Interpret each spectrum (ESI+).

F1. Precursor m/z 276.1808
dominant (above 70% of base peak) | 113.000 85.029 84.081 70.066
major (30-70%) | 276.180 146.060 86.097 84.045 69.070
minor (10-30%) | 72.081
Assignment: Fragments: 146.060 C9H8NO+, 85.029 C4H5O2+, 84.081 C5H10N+, 70.066 C4H8N+. Lipid: CAR 6:0;O (C13H25NO5, [M+H]+). tR 0.7 min.

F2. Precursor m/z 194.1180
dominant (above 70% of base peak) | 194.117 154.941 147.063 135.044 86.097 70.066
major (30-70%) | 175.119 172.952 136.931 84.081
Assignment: The ion is C11H16NO2+. Confidence 0.93. tR 0.7 min.
Candidates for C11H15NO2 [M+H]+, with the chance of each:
5% 2-(3,4-dihydro-2H-1,5-benzodioxepin-4-yl)ethanamine, NCCC1CCOc2ccccc2O1
5% 5-ethyl-4-(furan-3-yl)-4-methylpyrrolidin-2-one, CCC1NC(=O)CC1(C)c1ccoc1
4% 1-(2,3-dihydro-1,4-benzodioxin-3-yl)-N-methylethanamine, CNC(C)C1COc2ccccc2O1
4% CNCC1CCOc2ccccc2O1
82% none of these

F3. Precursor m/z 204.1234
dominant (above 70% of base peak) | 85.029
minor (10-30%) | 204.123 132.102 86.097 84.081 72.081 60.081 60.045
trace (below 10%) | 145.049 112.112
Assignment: The ion is C9H18NO4+. Confidence 1.00. tR 0.7 min.

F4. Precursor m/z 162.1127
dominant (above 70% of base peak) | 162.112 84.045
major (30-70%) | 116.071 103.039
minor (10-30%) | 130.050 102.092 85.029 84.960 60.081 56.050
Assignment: The ion is C7H16NO3+. Class: Organonitrogen compounds. Confidence 1.00. tR 1.0 min.

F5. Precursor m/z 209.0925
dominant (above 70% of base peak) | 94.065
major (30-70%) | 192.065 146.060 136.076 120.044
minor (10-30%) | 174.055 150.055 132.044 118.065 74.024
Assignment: Neutral losses: H3N (ammonia) to 192.065. C10H12N2O3, seen as [M+H]+. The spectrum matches Kynurenine, OC(=O)C(N)CC(=O)c1ccccc1N (MSI level 2). Belongs to Organic oxygen compounds > Organooxygen compounds. tR 0.7 min.

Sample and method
Sample origin: Mus musculus
Instrument: Q Exactive Plus
Run details: intestine segment position: B; time: 10 days of treatment; health: acute Chagas disease (T. cruzi infected); treatment: vehicle; material: large intestine tissue
Project: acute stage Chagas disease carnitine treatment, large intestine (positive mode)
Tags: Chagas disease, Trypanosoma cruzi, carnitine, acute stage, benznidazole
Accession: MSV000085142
